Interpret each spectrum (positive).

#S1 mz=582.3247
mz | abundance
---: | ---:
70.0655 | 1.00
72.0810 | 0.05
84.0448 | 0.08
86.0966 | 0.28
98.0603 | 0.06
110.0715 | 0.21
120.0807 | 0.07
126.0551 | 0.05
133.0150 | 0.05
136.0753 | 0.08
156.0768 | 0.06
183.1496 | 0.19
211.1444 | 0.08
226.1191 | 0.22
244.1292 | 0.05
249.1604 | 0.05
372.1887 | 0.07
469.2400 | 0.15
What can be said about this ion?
Ion C26H44N7O8+, likely [M+H]+ of C26H43N7O8; structure open. Retention 36 s.
Fragment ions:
m/z 469.2400 C20H33N6O7+
m/z 372.1887 C15H26N5O6+
m/z 249.1604 C14H21N2O2+
m/z 244.1292 C10H18N3O4+
m/z 226.1191 C10H16N3O3+
m/z 211.1444 C11H19N2O2+
m/z 183.1496 C10H19N2O+
m/z 156.0768 C6H10N3O2+
m/z 136.0753 C8H10NO+
m/z 126.0551 C6H8NO2+
m/z 120.0807 C8H10N+
m/z 110.0715 C5H8N3+
m/z 98.0603 C5H8NO+
m/z 86.0966 C5H12N+
m/z 84.0448 C4H6NO+
m/z 72.0810 C4H10N+
m/z 70.0655 C4H8N+

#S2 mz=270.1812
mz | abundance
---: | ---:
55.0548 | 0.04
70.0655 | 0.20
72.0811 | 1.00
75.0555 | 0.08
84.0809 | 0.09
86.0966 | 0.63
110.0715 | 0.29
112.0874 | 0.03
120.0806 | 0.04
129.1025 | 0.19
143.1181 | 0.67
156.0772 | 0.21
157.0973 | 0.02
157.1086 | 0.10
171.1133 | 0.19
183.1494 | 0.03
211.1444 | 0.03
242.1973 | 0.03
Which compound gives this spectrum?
The ion is C13H24N3O3+. This ion alone may not settle the call. Retention 52 s.
Fragment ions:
m/z 171.1133 C8H15N2O2+ (loss of C5H9NO)
m/z 156.0772 C6H10N3O2+
m/z 143.1181 C7H15N2O+
m/z 110.0715 C5H8N3+
m/z 86.0966 C5H12N+
m/z 84.0809 C5H10N+
m/z 75.0555 C2H7N2O+
m/z 72.0811 C4H10N+
m/z 70.0655 C4H8N+
m/z 55.0548 C4H7+

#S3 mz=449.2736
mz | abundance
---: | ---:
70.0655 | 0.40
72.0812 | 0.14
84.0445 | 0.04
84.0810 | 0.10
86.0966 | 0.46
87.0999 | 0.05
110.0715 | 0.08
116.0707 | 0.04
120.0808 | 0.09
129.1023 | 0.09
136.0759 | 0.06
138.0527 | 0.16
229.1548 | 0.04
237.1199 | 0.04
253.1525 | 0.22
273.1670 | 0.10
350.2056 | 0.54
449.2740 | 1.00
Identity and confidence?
Ion C21H38N4NaO5+, likely [M+Na]+ of C21H38N4O5; structure open. Retention 164 s.
Fragment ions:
m/z 449.2740 C21H38N4NaO5+ precursor
m/z 350.2056 C16H29N3NaO4+ (loss of C5H9NO)
m/z 273.1670 C12H26NaO5+
m/z 253.1525 C11H22N2NaO3+
m/z 237.1199 C7H17N4O5+
m/z 229.1548 C11H21N2O3+
m/z 138.0527 C5H9NNaO2+
m/z 136.0759 C8H10NO+
m/z 120.0808 C8H10N+
m/z 116.0707 C5H10NO2+
m/z 110.0715 C5H8N3+
m/z 86.0966 C5H12N+
m/z 84.0810 C5H10N+
m/z 84.0445 C4H6NO+
m/z 72.0812 C4H10N+
m/z 70.0655 C4H8N+

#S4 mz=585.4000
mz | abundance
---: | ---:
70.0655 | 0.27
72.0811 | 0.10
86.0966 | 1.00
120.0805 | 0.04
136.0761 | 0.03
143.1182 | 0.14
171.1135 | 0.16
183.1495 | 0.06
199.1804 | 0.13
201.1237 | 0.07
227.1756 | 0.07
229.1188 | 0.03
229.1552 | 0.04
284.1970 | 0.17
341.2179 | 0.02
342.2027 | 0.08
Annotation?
Ion C28H53N6O7+, likely [M+H]+ of C28H52N6O7; structure open. Retention 224 s.
Fragment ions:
m/z 342.2027 C16H28N3O5+
m/z 284.1970 C14H26N3O3+
m/z 229.1552 C11H21N2O3+
m/z 227.1756 C12H23N2O2+
m/z 201.1237 C9H17N2O3+
m/z 199.1804 C11H23N2O+
m/z 183.1495 C10H19N2O+
m/z 171.1135 C8H15N2O2+
m/z 143.1182 C7H15N2O+
m/z 86.0966 C5H12N+
m/z 72.0811 C4H10N+
m/z 70.0655 C4H8N+

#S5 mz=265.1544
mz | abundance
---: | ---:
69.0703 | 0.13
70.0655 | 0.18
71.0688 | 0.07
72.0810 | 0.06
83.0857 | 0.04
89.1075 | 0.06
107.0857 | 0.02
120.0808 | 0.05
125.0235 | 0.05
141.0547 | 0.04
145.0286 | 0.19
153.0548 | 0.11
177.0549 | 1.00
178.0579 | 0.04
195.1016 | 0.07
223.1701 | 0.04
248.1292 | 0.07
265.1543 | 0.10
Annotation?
The ion is C14H21N2O3+. Class: Cinnamic acids and derivatives. Retention 225 s.
Fragment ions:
m/z 265.1543 C14H21N2O3+ precursor
m/z 248.1292 C14H18NO3+ (loss of NH3)
m/z 195.1016 C11H15O3+ (loss of C3H6N2)
m/z 177.0549 C10H9O3+ (loss of C4H12N2)
m/z 153.0548 C8H9O3+
m/z 145.0286 C9H5O2+
m/z 125.0235 C6H5O3+
m/z 120.0808 C8H10N+
m/z 89.1075 C4H13N2+
m/z 72.0810 C4H10N+
m/z 70.0655 C4H8N+
m/z 69.0703 C5H9+

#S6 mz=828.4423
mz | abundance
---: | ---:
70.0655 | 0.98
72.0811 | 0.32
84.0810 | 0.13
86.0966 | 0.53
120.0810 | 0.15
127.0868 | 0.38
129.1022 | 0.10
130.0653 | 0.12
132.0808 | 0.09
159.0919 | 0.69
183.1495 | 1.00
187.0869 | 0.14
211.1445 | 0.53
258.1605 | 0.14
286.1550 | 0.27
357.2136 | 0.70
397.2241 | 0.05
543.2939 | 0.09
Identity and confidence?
Ion C43H58N9O8+, likely [M+H]+ of C43H57N9O8; structure open. Class: Polypeptides. Retention 235 s.
Fragment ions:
m/z 357.2136 C16H29N4O5+
m/z 286.1550 C16H20N3O2+
m/z 258.1605 C15H20N3O+
m/z 211.1445 C11H19N2O2+
m/z 187.0869 C11H11N2O+
m/z 183.1495 C10H19N2O+
m/z 159.0919 C10H11N2+
m/z 132.0808 C9H10N+
m/z 130.0653 C9H8N+
m/z 127.0868 C6H11N2O+
m/z 120.0810 C8H10N+
m/z 86.0966 C5H12N+
m/z 84.0810 C5H10N+
m/z 72.0811 C4H10N+
m/z 70.0655 C4H8N+

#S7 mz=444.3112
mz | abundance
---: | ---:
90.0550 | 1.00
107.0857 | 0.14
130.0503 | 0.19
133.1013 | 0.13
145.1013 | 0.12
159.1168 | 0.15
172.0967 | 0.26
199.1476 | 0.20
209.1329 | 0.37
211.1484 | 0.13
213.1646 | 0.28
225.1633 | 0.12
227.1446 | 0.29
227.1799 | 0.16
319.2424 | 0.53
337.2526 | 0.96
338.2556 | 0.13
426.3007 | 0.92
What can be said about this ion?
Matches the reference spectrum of Ala-CA. Formula C27H45NO6, ion [M+H-2H2O]+, structure CC(NC(=O)CCC(C)C1CCC2C3C(O)CC4CC(O)CCC4(C)C3CC(O)C12C)C(=O)O. The spectrum does not separate it from Ala-aMCA (CC(NC(=O)CCC(C)C1CCC2C3C(O)C(O)C4CC(O)CCC4(C)C3CCC12C)C(=O)O). Retention 274 s.
Fragment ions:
m/z 426.3007 C27H40NO3+ (loss of H2O)
m/z 337.2526 C24H33O+
m/z 319.2424 C24H31+
m/z 227.1799 C17H23+
m/z 225.1633 C17H21+
m/z 213.1646 C16H21+
m/z 211.1484 C16H19+
m/z 209.1329 C16H17+
m/z 199.1476 C15H19+
m/z 172.0967 C8H14NO3+
m/z 159.1168 C12H15+
m/z 145.1013 C11H13+
m/z 133.1013 C10H13+
m/z 107.0857 C8H11+
m/z 90.0550 C3H8NO2+

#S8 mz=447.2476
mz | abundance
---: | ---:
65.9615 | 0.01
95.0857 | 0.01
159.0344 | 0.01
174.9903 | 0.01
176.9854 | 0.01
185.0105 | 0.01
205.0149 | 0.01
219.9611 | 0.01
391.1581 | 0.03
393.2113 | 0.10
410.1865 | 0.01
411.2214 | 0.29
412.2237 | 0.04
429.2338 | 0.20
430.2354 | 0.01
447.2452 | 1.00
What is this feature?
Unknown. Retention 293 s.

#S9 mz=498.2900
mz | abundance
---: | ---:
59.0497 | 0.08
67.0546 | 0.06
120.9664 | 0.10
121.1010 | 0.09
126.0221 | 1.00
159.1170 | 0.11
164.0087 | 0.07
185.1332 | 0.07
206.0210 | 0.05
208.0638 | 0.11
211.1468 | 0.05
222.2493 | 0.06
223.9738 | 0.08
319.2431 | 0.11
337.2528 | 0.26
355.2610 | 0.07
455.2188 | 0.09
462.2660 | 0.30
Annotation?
The ion is C26H44NO6S+. Retention 335 s.
Fragment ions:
m/z 462.2660 C26H40NO4S+ (loss of 2 H2O)
m/z 337.2528 C24H33O+
m/z 319.2431 C24H31+
m/z 208.0638 C7H14NO4S+
m/z 185.1332 C14H17+
m/z 159.1170 C12H15+
m/z 126.0221 C2H8NO3S+
m/z 121.1010 C9H13+
m/z 67.0546 C5H7+
m/z 59.0497 C3H7O+

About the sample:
Organism: Mus musculus
MS platform: Q Exactive
Preparation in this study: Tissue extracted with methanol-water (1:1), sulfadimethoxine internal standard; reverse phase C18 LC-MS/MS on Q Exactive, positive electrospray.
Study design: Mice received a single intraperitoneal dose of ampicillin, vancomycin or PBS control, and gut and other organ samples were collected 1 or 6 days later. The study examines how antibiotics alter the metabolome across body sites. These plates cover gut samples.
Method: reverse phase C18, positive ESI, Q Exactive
Extract: methanol-water (1:1)
Project: ABX 3D Mouse Plates 1-16
